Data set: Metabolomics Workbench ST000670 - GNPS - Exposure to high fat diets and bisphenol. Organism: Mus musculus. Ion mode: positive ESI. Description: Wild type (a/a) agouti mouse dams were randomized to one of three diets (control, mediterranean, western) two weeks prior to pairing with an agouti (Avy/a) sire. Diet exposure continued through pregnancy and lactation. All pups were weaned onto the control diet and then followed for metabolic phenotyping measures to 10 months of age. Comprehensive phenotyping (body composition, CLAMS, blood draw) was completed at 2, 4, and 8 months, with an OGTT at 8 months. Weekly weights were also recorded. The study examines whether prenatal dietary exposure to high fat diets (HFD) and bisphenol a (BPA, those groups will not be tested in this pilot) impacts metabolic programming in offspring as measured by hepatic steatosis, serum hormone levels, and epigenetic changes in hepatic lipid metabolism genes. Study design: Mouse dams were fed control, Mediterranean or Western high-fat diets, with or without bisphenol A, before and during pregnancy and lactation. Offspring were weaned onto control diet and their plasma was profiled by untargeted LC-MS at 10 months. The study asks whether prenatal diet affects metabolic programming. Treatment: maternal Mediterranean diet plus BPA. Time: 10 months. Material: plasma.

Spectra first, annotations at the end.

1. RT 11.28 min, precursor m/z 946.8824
575.5030(13) [C37H67O4+] 577.5135(1) 589.5175(1) 603.5344(6) [C39H71O4+] 617.5496(2) [C40H73O4+] 631.5682(1) 645.5777(3) [C42H77O4+] 647.5948(9) [C42H79O4+] 649.6128(16) [C42H81O4+] 659.5983(1) 673.6119(13) [C44H81O4+] 675.6296(1) 869.7914(10) [C57H105O5+ (C3H11NO lost)] 881.7552(34) 881.8726(1) 946.8779(100) [C60H116NO6+ (precursor)]
2. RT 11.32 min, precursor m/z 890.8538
575.5023(13) 589.5552(15) [C39H73O3+] 591.5709(18) [C39H75O3+] 593.5872(100) [C39H77O3+] 603.5352(8) 617.5875(46) [C41H77O3+] 696.5767(6) 873.8285(10) [C57H109O5+ (NH3 lost)] 890.8539(83) [C57H112NO5+ (precursor)]
3. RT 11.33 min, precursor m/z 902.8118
575.5012(15) [C37H67O4+] 577.5168(2) 589.5536(13) [C39H73O3+] 591.5703(17) [C39H75O3+] 593.5860(92) [C39H77O3+] 601.5201(3) 603.5333(68) [C39H71O4+] 605.5509(4) [C39H73O4+] 617.5861(41) [C41H77O3+] 619.5926(2) 629.5446(3) 873.8289(7) 885.7770(3) 890.7993(3) 890.8520(46) 902.8137(100) [C57H108NO6+ (precursor)]
4. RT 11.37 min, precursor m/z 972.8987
369.3510(3) 573.4844(4) 599.5024(6) 601.5162(24) [C39H69O4+] 615.5638(3) 619.6006(5) [C41H79O3+] 643.6027(21) [C43H79O3+] 645.6169(56) [C43H81O3+] 647.6367(4) 669.6166(3) 673.6121(19) [C44H81O4+] 675.6262(18) [C44H83O4+] 895.8093(5) [C59H107O5+ (C3H11NO lost)] 925.8547(16) [C61H113O5+ (CH5NO lost)] 942.8675(100) 955.8731(4) [C62H115O6+ (NH3 lost)] 972.8906(94) [C62H118NO6+ (precursor)]
5. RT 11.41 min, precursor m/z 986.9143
575.5024(1) 601.5187(16) [C39H69O4+] 603.5334(3) [C39H71O4+] 629.5491(2) [C41H73O4+] 631.5643(1) [C41H75O4+] 657.5823(1) 659.5968(3) [C43H79O4+] 661.6119(1) [C43H81O4+] 685.6110(1) 687.6282(20) [C45H83O4+] 689.6435(17) [C45H85O4+] 713.6387(1) 960.8939(2) [C61H118NO6+ (C2H2 lost)] 965.8513(17) 969.8839(3) [C63H117O6+ (NH3 lost)] 986.9109(100) [C63H120NO6+ (precursor)]
6. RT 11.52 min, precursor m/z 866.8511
551.5034(9) 565.5554(13) [C37H73O3+] 579.5347(12) 593.5872(100) [C39H77O3+] 621.6156(3) 849.8273(10) [C55H109O5+ (NH3 lost)] 866.8494(33) [C55H112NO5+ (precursor)]
7. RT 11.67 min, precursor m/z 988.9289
575.5023(2) [C37H67O4+] 603.5343(19) [C39H71O4+] 631.5667(3) [C41H75O4+] 633.5822(1) 659.5969(2) [C43H79O4+] 661.6115(2) [C43H81O4+] 687.6290(4) [C45H83O4+] 689.6432(33) [C45H85O4+] 691.6588(6) [C45H87O4+] 715.6589(3) [C47H87O4+] 758.5685(6) 971.9011(1) 985.7594(1) 988.9273(100) [C63H122NO6+ (precursor)]
8. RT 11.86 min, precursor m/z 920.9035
369.3512(3) 577.5194(7) 591.5715(6) [C39H75O3+] 593.5875(17) [C39H77O3+] 605.5503(13) 619.6032(40) [C41H79O3+] 621.6182(100) [C41H81O3+] 633.5847(3) 647.6338(59) [C43H83O3+] 649.6458(3) 903.8743(17) [C59H115O5+ (NH3 lost)] 920.9001(92) [C59H118NO5+ (precursor)]

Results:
1 (946.8824): [M+NH4]+ of TG 57:2, C60H112O6 (rule-based lipid annotation).
2 (890.8538): Best ion formula, uncertain: C57H112NO5+.
3 (902.8118): Level 3: TG 54:3 | C57H104O6 | [M+NH4]+. Only the total of carbons and double bonds is known.
4 (972.8987): Level 3: TG 59:3 | C62H114O6 | [M+NH4]+.
5 (986.9143): Level 3: TG 60:3 | C63H116O6 | [M+NH4]+. Only the total of carbons and double bonds is known.
6 (866.8511): Best ion formula, uncertain: C55H112NO5+.
7 (988.9289): Level 3: TG 60:2 | C63H118O6 | [M+NH4]+.
8 (920.9035): Best ion formula, uncertain: C59H118NO5+.
